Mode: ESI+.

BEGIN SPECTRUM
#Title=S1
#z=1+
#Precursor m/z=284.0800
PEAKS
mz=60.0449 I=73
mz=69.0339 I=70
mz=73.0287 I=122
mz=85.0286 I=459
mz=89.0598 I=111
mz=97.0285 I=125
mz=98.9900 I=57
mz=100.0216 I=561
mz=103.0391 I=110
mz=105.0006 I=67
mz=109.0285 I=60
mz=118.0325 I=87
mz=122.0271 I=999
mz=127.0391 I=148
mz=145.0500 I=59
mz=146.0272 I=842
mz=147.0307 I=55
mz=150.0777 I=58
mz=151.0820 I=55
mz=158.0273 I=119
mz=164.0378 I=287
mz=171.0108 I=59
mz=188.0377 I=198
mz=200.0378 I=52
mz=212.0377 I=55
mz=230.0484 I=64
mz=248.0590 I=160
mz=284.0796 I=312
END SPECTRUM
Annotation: C9H18NO7S+; most likely C9H17NO7S as [M+H]+. No structure assigned. Confidence 0.95. Retention time: 19 s.
Candidates for C9H17NO7S [M+H]+, with the chance of each: 16% O=C(O)C1CSC(C(O)C(O)C(O)C(O)CO)N1; 4% O=C(O)C(CS)NC1OC(CO)C(O)C(O)C1O; 4% O=CC(NC(CS)C(=O)O)C(O)C(O)C(O)CO; 76% none of these
Fragment ions: 284.0796 = C9H18NO7S+ (precursor); 248.0590 = C9H14NO5S+ (2 H2O lost); 230.0484 = C9H12NO4S+ (3 H2O lost); 212.0377 = C9H10NO3S+ (H8O4 lost); 200.0378 = C8H10NO3S+ (CH8O4 lost); 188.0377 = C7H10NO3S+ (C2H8O4 lost); 171.0108 = C7H7O3S+; 164.0378 = C5H10NO3S+; 158.0273 = C6H8NO2S+; 146.0272 = C5H8NO2S+; 145.0500 = C6H9O4+; 127.0391 = C6H7O3+; 122.0271 = C3H8NO2S+; 118.0325 = C4H8NOS+; 109.0285 = C6H5O2+; 105.0006 = C3H5O2S+; 103.0391 = C4H7O3+; 100.0216 = C4H6NS+; 98.9900 = C4H3OS+; 97.0285 = C5H5O2+; 89.0598 = C4H9O2+; 85.0286 = C4H5O2+; 73.0287 = C3H5O2+; 69.0339 = C4H5O+; 60.0449 = C2H6NO+

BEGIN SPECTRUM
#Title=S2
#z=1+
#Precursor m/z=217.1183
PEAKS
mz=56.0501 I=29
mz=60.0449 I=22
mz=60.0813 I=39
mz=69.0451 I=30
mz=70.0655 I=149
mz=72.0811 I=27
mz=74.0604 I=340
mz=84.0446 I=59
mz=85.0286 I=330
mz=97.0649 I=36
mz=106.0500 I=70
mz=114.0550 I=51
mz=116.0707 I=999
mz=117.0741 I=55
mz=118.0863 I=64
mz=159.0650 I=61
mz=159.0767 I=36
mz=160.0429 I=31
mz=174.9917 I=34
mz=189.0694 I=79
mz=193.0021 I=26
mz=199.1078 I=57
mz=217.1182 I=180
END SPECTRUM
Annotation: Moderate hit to H-thr-pro-oh, CC(O)C(N)C(=O)N1CCCC1C(=O)O; C9H16N2O4 as [M+H]+. The formula is firmer than the structure. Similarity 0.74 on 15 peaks. Retention time: 22 s.
Fragment ions: 217.1182 = C9H17N2O4+ (precursor); 199.1078 = C9H15N2O3+ (H2O lost); 159.0767 = C6H11N2O3+ (C3H6O lost); 116.0707 = C5H10NO2+; 114.0550 = C5H8NO2+; 84.0446 = C4H6NO+; 74.0604 = C3H8NO+; 72.0811 = C4H10N+; 70.0655 = C4H8N+; 60.0449 = C2H6NO+; 56.0501 = C3H6N+

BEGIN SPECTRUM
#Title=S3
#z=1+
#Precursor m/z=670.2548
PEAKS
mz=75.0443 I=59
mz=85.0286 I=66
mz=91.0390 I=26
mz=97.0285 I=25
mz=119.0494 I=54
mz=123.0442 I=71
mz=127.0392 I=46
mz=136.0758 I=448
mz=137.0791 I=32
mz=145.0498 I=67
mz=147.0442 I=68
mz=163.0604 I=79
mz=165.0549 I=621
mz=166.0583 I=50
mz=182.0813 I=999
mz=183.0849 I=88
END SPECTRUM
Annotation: Composition C27H44NO18+; not identified further. Confidence 0.92. Retention time: 23 s.
Fragment ions: 182.0813 = C9H12NO3+; 165.0549 = C9H9O3+; 163.0604 = C6H11O5+; 147.0442 = C9H7O2+; 145.0498 = C6H9O4+; 136.0758 = C8H10NO+; 127.0392 = C6H7O3+; 123.0442 = C7H7O2+; 119.0494 = C8H7O+; 85.0286 = C4H5O2+; 75.0443 = C3H7O2+

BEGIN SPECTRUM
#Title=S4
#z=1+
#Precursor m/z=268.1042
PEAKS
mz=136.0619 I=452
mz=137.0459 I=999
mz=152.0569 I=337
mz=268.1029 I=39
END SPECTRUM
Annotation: C10H14N5O4+; most likely C10H13N5O4 as [M+H]+. No structure assigned. Confidence 0.97. Retention time: 24 s.
Candidates for C10H13N5O4 [M+H]+, with the chance of each: 14% 2'-Deoxyguanosine, N=c1nc(O)c2ncn(C3CC(O)C(CO)O3)c2[nH]1; 86% none of these
Fragment ions: 268.1029 = C10H14N5O4+ (precursor); 152.0569 = C5H6N5O+; 137.0459 = C5H5N4O+; 136.0619 = C5H6N5+

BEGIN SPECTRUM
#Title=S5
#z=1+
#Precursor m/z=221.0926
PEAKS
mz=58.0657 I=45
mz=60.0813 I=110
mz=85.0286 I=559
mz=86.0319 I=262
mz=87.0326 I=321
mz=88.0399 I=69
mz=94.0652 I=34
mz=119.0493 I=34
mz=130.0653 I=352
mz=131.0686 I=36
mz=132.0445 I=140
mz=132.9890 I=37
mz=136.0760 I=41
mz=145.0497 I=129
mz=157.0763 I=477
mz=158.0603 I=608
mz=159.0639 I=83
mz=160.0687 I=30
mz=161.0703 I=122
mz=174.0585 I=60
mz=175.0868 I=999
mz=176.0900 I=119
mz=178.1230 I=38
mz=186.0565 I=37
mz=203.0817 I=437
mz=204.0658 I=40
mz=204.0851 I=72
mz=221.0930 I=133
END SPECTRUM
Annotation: C11H13N2O3+; most likely C11H12N2O3 as [M+H]+. No structure assigned. Confidence 0.95. Retention time: 26 s.
Candidates for C11H12N2O3 [M+H]+, with the chance of each: 33% Oxindolylalanine, NC(CC1C(=O)Nc2ccccc21)C(=O)O; 12% O=C(O)C1CC2(O)c3ccccc3NC2N1; 5% O=CC1CC2(O)c3ccccc3NC2(O)N1; 50% none of these
Fragment ions: 221.0930 = C11H13N2O3+ (precursor); 203.0817 = C11H11N2O2+ (H2O lost); 175.0868 = C10H11N2O+ (CH2O2 lost); 161.0703 = C9H9N2O+ (C2H4O2 lost); 158.0603 = C10H8NO+ (CH5NO2 lost); 157.0763 = C10H9N2+ (CH2O2 + H2O lost); 136.0760 = C8H10NO+ (C3H3NO2 lost); 132.0445 = C8H6NO+ (C3H7NO2 lost); 130.0653 = C9H8N+ (C2H5NO3 lost); 88.0399 = C3H6NO2+; 85.0286 = C4H5O2+; 58.0657 = C3H8N+

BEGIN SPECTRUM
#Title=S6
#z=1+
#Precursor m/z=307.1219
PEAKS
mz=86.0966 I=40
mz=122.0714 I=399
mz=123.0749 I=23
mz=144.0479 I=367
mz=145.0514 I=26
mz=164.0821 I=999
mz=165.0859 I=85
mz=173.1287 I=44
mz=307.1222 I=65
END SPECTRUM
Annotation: C14H19N4O2S+; most likely C14H19N4O2S as [M]+. No structure assigned. Likely class: Diazines. Confidence 0.97. Retention time: 26 s.
Candidates for C14H19N4O2S [M]+, with the chance of each: 20% CC(=O)Nc1nc(C)ncc1C[n+]1csc(CCO)c1C (in silico); 9% CC(=O)OCCc1sc[n+](Cc2cnc(C)nc2N)c1C; 3% CC(=O)Nc1ccc(C[n+]2csc(CCO)c2C)c(N)n1; 68% none of these
Fragment ions: 307.1222 = C14H19N4O2S+ (precursor); 164.0821 = C8H10N3O+; 144.0479 = C6H10NOS+; 122.0714 = C6H8N3+; 86.0966 = C5H12N+

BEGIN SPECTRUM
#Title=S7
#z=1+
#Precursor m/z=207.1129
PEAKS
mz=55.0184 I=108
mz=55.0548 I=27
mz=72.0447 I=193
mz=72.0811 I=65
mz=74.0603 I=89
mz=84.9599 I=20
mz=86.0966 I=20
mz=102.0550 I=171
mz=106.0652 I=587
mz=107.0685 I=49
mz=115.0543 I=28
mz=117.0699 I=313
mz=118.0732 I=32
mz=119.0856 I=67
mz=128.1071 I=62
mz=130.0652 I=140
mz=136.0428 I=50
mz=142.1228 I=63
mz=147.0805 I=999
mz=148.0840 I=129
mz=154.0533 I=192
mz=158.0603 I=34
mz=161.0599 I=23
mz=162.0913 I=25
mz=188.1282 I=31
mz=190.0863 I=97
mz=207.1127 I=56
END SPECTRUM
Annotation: Composition C11H15N2O2+; not identified further. Confidence 0.97. Retention time: 28 s.
Fragment ions: 207.1127 = C11H15N2O2+ (precursor); 190.0863 = C11H12NO2+ (NH3 lost); 147.0805 = C10H11O+ (CH4N2O lost); 130.0652 = C9H8N+ (C2H7NO2 lost); 119.0856 = C9H11+ (C2H4N2O2 lost); 117.0699 = C9H9+ (C2H6N2O2 lost); 106.0652 = C7H8N+; 102.0550 = C4H8NO2+; 74.0603 = C3H8NO+; 72.0811 = C4H10N+; 72.0447 = C3H6NO+; 55.0184 = C3H3O+

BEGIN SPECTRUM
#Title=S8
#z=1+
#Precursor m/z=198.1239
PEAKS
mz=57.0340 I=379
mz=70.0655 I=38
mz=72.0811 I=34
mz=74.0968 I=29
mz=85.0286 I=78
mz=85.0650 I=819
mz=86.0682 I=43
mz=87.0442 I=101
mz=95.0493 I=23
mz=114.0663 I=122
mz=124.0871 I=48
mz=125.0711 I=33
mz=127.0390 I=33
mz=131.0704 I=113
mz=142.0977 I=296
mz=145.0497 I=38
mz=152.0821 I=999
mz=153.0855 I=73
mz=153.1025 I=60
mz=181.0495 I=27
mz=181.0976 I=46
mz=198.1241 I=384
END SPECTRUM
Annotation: Best ion formula, uncertain: C9H16N3O2+. Confidence 0.86. Retention time: 29 s.
Fragment ions: 198.1241 = C9H16N3O2+ (precursor); 181.0976 = C9H13N2O2+ (NH3 lost); 153.1025 = C8H13N2O+ (CH3NO lost); 152.0821 = C7H10N3O+ (C2H6O lost); 142.0977 = C6H12N3O+ (C3H4O lost); 124.0871 = C6H10N3+ (C3H6O2 lost); 114.0663 = C4H8N3O+ (C5H8O lost); 87.0442 = C4H7O2+; 85.0650 = C5H9O+; 85.0286 = C4H5O2+; 57.0340 = C3H5O+

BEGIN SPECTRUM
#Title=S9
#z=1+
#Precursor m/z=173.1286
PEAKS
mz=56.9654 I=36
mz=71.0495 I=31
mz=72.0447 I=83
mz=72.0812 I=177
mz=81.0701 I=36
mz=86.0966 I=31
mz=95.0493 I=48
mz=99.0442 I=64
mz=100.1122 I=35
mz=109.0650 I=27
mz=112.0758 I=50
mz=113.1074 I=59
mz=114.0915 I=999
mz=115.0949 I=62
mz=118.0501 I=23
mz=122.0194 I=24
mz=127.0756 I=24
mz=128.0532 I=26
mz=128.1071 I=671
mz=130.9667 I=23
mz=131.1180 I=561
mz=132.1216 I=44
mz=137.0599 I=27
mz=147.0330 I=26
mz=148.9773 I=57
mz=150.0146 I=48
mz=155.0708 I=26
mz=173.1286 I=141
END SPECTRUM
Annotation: [M+H]+, C8H16N2O2, CC(=O)NCCCCNC(C)=O, N-(4-acetamidobutyl)acetamide [level 2]. Retention time: 32 s.
Fragment ions: 173.1286 = C8H17N2O2+ (precursor); 131.1180 = C6H15N2O+ (C2H2O lost); 128.1071 = C7H14NO+ (CH3NO lost); 127.0756 = C7H11O2+ (CH6N2 lost); 114.0915 = C6H12NO+ from *CCCCNC(C)=O; 113.1074 = C6H13N2+ (C2H4O2 lost); 112.0758 = C6H10NO+ (C2H7NO lost); 109.0650 = C7H9O+ (CH8N2O lost); 100.1122 = C6H14N+ (C2H3NO2 lost); 99.0442 = C5H7O2+ (C3H10N2 lost); 95.0493 = C6H7O+ (C2H10N2O lost); 86.0966 = C5H12N+ (C3H5NO2 lost); 81.0701 = C6H9+ (C2H8N2O2 lost); 72.0812 = C4H10N+; 72.0447 = C3H6NO+; 71.0495 = C4H7O+

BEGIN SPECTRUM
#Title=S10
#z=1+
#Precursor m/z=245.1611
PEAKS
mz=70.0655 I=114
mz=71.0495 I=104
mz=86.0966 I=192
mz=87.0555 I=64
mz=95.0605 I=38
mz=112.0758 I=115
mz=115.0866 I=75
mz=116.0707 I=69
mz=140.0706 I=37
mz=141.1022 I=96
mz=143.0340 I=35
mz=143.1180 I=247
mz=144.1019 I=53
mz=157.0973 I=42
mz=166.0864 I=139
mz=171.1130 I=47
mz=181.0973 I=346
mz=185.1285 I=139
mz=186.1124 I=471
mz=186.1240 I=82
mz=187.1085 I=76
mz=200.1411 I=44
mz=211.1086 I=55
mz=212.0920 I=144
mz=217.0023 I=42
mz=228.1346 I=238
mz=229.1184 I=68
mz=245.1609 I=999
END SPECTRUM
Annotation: C10H21N4O3+; most likely C10H20N4O3 as [M+H]+. No structure assigned. Confidence 0.83. Retention time: 35 s.
Candidates for C10H20N4O3 [M+H]+, with the chance of each: 14% CCOC(=O)C(CCCN=C(N)N)NC(C)=O; 86% none of these
Fragment ions: 245.1609 = C10H21N4O3+ (precursor); 228.1346 = C10H18N3O3+ (NH3 lost); 187.1085 = C8H15N2O3+ (C2H6N2 lost); 186.1240 = C8H16N3O2+ (C2H5NO lost); 186.1124 = C9H16NO3+ (CH5N3 lost); 185.1285 = C9H17N2O2+ (CH4N2O lost); 181.0973 = C9H13N2O2+ (CH8N2O lost); 171.1130 = C8H15N2O2+ (C2H6N2O lost); 166.0864 = C9H12NO2+ (CH9N3O lost); 157.0973 = C7H13N2O2+ (C3H8N2O lost); 144.1019 = C7H14NO2+; 143.1180 = C7H15N2O+; 141.1022 = C7H13N2O+; 140.0706 = C7H10NO2+; 116.0707 = C5H10NO2+; 115.0866 = C5H11N2O+; 112.0758 = C6H10NO+; 95.0605 = C5H7N2+; 87.0555 = C3H7N2O+; 86.0966 = C5H12N+; 71.0495 = C4H7O+; 70.0655 = C4H8N+

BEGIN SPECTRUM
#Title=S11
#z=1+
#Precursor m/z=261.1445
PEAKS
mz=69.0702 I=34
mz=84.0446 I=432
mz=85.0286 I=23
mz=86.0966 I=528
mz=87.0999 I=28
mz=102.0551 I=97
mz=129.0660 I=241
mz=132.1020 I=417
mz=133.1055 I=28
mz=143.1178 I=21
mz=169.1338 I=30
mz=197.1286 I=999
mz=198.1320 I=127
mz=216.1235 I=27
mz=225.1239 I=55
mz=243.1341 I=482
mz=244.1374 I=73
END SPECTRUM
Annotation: C11H21N2O5+; most likely C11H20N2O5 as [M+H]+. No structure assigned. Likely class: Carboxylic acids and derivatives. Confidence 0.99. Retention time: 38 s.
Candidates for C11H20N2O5 [M+H]+, with the chance of each: 43% glutamylisoleucine, CCC(C)C(NC(=O)C(N)CCC(=O)O)C(=O)O; 3% Glu-Leu, CC(C)CC(NC(=O)C(N)CCC(=O)O)C(=O)O; 3% gamma-Glu-Ile, CCC(C)C(NC(=O)CCC(N)C(=O)O)C(=O)O; 51% none of these
Fragment ions: 243.1341 = C11H19N2O4+ (H2O lost); 225.1239 = C11H17N2O3+ (2 H2O lost); 197.1286 = C10H17N2O2+ (CH2O2 + H2O lost); 132.1020 = C6H14NO2+; 129.0660 = C5H9N2O2+; 102.0551 = C4H8NO2+; 86.0966 = C5H12N+; 84.0446 = C4H6NO+

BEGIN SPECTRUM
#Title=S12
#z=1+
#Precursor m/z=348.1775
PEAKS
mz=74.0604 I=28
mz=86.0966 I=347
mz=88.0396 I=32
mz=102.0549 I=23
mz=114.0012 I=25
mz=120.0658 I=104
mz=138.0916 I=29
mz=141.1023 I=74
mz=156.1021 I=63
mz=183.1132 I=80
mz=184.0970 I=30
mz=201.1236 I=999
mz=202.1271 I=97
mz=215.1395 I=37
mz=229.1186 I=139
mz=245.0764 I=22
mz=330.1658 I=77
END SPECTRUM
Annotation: C14H26N3O7+; most likely C14H25N3O7 as [M+H]+. No structure assigned. Confidence 0.98. Retention time: 39 s.
Candidates for C14H25N3O7 [M+H]+, with the chance of each: 20% Asp-Leu-Thr, CC(C)CC(NC(=O)C(N)CC(=O)O)C(=O)NC(C(=O)O)C(C)O; 13% Asp-Ile-Thr, CCC(C)C(NC(=O)C(N)CC(=O)O)C(=O)NC(C(=O)O)C(C)O; 67% none of these
Fragment ions: 330.1658 = C14H24N3O6+ (H2O lost); 229.1186 = C10H17N2O4+; 201.1236 = C9H17N2O3+; 183.1132 = C9H15N2O2+; 156.1021 = C8H14NO2+; 141.1023 = C7H13N2O+; 120.0658 = C4H10NO3+; 86.0966 = C5H12N+

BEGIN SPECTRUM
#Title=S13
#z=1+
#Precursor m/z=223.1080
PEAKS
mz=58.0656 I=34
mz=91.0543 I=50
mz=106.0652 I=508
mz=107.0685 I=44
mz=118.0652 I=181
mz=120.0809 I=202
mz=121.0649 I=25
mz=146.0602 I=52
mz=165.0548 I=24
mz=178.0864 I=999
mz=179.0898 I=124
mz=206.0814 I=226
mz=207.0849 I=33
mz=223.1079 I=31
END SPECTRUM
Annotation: C11H15N2O3+; most likely C11H14N2O3 as [M+H]+. No structure assigned. Likely class: Carboxylic acids and derivatives. Confidence 0.95. Retention time: 40 s.
Fragment ions: 223.1079 = C11H15N2O3+ (precursor); 206.0814 = C11H12NO3+ (NH3 lost); 178.0864 = C10H12NO2+ (CH3NO lost); 146.0602 = C9H8NO+ (C2H7NO2 lost); 120.0809 = C8H10N+; 118.0652 = C8H8N+; 106.0652 = C7H8N+; 91.0543 = C7H7+

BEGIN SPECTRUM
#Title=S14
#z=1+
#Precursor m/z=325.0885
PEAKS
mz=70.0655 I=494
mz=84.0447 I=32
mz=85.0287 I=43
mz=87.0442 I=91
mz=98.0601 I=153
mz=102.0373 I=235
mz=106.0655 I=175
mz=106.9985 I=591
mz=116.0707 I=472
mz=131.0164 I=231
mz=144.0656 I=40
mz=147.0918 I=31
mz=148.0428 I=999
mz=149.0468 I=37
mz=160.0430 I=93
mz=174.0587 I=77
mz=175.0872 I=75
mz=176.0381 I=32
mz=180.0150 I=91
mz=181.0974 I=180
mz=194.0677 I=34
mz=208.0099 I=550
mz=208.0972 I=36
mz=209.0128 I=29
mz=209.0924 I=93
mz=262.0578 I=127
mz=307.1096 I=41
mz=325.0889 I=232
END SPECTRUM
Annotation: C11H21N2O5S2+; most likely C11H20N2O5S2 as [M+H]+. No structure assigned. Likely class: Carboxylic acids and derivatives. Confidence 0.94. Retention time: 45 s.
Candidates for C11H20N2O5S2 [M+H]+, with the chance of each: 20% CC(C)(SSC(C)(C)C(NC=O)C(=O)O)C(N)C(=O)O (in silico); 80% none of these
Fragment ions: 325.0889 = C11H21N2O5S2+ (precursor); 262.0578 = C10H16NO3S2+ (CH5NO2 lost); 209.0924 = C10H13N2O3+; 208.0099 = C6H10NO3S2+; 181.0974 = C9H13N2O2+; 180.0150 = C5H10NO2S2+; 175.0872 = C10H11N2O+; 174.0587 = C7H12NO2S+; 160.0430 = C6H10NO2S+; 148.0428 = C5H10NO2S+; 131.0164 = C5H7O2S+; 116.0707 = C5H10NO2+; 106.0655 = C7H8N+; 102.0373 = C4H8NS+; 98.0601 = C5H8NO+; 87.0442 = C4H7O2+; 85.0287 = C4H5O2+; 70.0655 = C4H8N+

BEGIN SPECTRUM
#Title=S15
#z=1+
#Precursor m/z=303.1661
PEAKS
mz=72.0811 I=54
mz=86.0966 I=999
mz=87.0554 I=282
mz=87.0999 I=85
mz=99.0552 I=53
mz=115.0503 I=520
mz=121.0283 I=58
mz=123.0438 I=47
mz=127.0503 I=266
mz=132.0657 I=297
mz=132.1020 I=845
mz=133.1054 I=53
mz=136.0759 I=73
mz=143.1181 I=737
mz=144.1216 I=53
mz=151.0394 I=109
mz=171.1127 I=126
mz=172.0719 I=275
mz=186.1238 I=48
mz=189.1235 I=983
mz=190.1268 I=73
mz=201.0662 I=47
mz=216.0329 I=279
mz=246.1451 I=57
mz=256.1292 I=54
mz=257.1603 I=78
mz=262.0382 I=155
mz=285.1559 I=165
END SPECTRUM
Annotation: C12H23N4O5+; most likely C12H22N4O5 as [M+H]+. No structure assigned. Likely class: Polypeptides. Confidence 0.96. Retention time: 48 s.
Candidates for C12H22N4O5 [M+H]+, with the chance of each: 13% CC(C)CC(NC(=O)CNC(=O)CNC(=O)CN)C(=O)O; 87% none of these
Fragment ions: 285.1559 = C12H21N4O4+ (H2O lost); 257.1603 = C11H21N4O3+ (CH2O2 lost); 256.1292 = C11H18N3O4+ (CH5NO lost); 246.1451 = C10H20N3O4+ (C2H3NO lost); 189.1235 = C8H17N2O3+; 186.1238 = C8H16N3O2+; 172.0719 = C6H10N3O3+; 171.1127 = C8H15N2O2+; 151.0394 = C8H7O3+; 143.1181 = C7H15N2O+; 136.0759 = C8H10NO+; 132.1020 = C6H14NO2+; 132.0657 = C5H10NO3+; 127.0503 = C5H7N2O2+; 123.0438 = C7H7O2+; 121.0283 = C7H5O2+; 115.0503 = C4H7N2O2+; 99.0552 = C4H7N2O+; 87.0554 = C3H7N2O+; 86.0966 = C5H12N+; 72.0811 = C4H10N+

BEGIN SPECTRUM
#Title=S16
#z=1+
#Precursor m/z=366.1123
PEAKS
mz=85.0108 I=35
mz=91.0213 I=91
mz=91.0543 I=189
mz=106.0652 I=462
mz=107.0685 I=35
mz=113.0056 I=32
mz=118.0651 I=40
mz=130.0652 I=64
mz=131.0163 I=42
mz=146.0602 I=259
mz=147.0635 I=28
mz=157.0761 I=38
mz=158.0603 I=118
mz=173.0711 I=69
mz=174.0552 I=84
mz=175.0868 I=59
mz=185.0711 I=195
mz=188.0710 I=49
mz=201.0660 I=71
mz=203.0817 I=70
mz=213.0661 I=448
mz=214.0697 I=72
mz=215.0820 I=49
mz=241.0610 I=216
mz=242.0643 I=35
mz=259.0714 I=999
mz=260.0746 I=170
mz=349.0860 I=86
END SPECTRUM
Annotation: Best ion formula, uncertain: C16H20N3O5S+. Confidence 0.81. Retention time: 61 s.
Fragment ions: 349.0860 = C16H17N2O5S+ (NH3 lost); 259.0714 = C13H11N2O4+; 241.0610 = C13H9N2O3+; 215.0820 = C12H11N2O2+; 213.0661 = C12H9N2O2+; 203.0817 = C11H11N2O2+; 201.0660 = C11H9N2O2+; 188.0710 = C11H10NO2+; 185.0711 = C11H9N2O+; 175.0868 = C10H11N2O+; 174.0552 = C10H8NO2+; 173.0711 = C10H9N2O+; 158.0603 = C10H8NO+; 146.0602 = C9H8NO+; 131.0163 = C5H7O2S+; 130.0652 = C9H8N+; 118.0651 = C8H8N+; 106.0652 = C7H8N+; 91.0543 = C7H7+; 91.0213 = C3H7OS+

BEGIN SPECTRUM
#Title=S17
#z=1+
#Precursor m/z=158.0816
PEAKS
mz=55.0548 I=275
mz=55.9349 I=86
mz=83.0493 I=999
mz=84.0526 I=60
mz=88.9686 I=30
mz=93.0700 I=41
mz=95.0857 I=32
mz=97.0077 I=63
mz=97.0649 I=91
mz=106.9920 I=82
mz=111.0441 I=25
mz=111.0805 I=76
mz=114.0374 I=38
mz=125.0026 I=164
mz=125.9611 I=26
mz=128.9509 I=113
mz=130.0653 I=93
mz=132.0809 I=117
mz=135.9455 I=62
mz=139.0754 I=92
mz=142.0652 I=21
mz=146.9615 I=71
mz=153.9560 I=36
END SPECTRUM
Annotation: Composition C7H12NO3+; not identified further. Confidence 1.00. Retention time: 62 s.
Fragment ions: 97.0649 = C6H9O+ (CH3NO2 lost); 83.0493 = C5H7O+ (C2H5NO2 lost); 55.0548 = C4H7+

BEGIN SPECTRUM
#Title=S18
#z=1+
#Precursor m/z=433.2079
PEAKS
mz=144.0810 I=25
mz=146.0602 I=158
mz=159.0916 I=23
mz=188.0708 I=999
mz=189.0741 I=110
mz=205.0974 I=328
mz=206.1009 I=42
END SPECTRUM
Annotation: C21H29N4O6+; most likely C21H28N4O6 as [M+H]+. No structure assigned. Confidence 0.98. Retention time: 63 s.
Fragment ions: 205.0974 = C11H13N2O2+; 188.0708 = C11H10NO2+; 146.0602 = C9H8NO+

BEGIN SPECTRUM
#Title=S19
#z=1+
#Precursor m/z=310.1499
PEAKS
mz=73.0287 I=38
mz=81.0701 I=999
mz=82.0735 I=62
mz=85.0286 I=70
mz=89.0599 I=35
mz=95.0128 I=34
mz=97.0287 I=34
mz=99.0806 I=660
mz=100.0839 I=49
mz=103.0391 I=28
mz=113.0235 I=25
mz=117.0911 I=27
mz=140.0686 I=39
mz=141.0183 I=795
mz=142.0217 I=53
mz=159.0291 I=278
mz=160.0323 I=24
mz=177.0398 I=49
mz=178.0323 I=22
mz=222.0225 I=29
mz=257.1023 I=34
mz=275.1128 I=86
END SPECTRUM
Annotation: C12H24NO8+; most likely C12H20O8 as [M+NH4]+. No structure assigned. Confidence 0.99. Retention time: 64 s.
Candidates for C12H20O8 [M+NH4]+, with the chance of each: 10% O=C(O)C1OC(OC2CCCCC2O)C(O)C(O)C1O; 4% O=C(O)C1OC(OC2CCC(O)CC2)C(O)C(O)C1O (in silico); 86% none of these
Fragment ions: 275.1128 = C12H19O7+ (H2O + NH3 lost); 177.0398 = C6H9O6+; 159.0291 = C6H7O5+; 141.0183 = C6H5O4+; 99.0806 = C6H11O+; 85.0286 = C4H5O2+; 81.0701 = C6H9+

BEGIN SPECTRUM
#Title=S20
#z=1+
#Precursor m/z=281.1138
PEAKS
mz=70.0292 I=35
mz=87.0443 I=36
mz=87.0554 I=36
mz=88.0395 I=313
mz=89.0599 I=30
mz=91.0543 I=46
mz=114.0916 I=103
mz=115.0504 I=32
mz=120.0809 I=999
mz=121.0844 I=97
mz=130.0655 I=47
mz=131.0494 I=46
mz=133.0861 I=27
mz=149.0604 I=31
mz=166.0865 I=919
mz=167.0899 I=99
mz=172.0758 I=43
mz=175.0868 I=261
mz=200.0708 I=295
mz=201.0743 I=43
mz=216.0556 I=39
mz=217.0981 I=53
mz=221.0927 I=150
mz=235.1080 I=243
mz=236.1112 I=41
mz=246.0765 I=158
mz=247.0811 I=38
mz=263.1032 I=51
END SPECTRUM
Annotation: Putatively Asp-Phe (C13H16N2O5, [M+H]+): NC(CC(=O)O)C(O)=NC(Cc1ccccc1)C(=O)O Isomers are not excluded. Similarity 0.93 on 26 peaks. Retention time: 67 s.
Fragment ions: 263.1032 = C13H15N2O4+ (H2O lost); 246.0765 = C13H12NO4+ (H2O + NH3 lost); 235.1080 = C12H15N2O3+ (CH2O2 lost); 221.0927 = C11H13N2O3+ from *C(N)C(O)=NC(Cc1ccccc1)C(=O)O; 217.0981 = C12H13N2O2+ (CH2O2 + H2O lost); 200.0708 = C12H10NO2+ (CH7NO3 lost); 175.0868 = C10H11N2O+; 172.0758 = C11H10NO+; 166.0865 = C9H12NO2+; 149.0604 = C9H9O2+ from *C(Cc1ccccc1)C(=O)O; 131.0494 = C9H7O+; 130.0655 = C9H8N+; 120.0809 = C8H10N+ phenylalanine immonium; 91.0543 = C7H7+ benzyl/tropylium; 88.0395 = C3H6NO2+; 70.0292 = C3H4NO+

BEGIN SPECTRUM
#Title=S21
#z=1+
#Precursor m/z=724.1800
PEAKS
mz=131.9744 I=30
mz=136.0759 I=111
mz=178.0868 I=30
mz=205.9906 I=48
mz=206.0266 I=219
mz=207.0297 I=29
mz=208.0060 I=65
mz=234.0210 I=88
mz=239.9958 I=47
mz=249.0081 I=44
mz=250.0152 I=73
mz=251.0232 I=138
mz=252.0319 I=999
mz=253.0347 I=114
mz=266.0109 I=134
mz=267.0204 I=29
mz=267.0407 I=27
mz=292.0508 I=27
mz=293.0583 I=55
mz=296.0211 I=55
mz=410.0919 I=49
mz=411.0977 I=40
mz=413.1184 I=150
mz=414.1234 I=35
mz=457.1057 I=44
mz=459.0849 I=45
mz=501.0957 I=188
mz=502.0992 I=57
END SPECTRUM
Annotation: No annotation. Retention time: 77 s.

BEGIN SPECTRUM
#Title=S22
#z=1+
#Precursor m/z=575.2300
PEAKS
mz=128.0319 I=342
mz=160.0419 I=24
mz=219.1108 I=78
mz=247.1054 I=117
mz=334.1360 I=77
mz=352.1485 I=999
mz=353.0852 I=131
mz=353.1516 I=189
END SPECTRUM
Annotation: No annotation. Retention time: 80 s.

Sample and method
Organism or sample type: Homo sapiens
Acquired on: Q Exactive
Material: feces
Time: day 5
Extract: ethanol-water (9:1)
Method: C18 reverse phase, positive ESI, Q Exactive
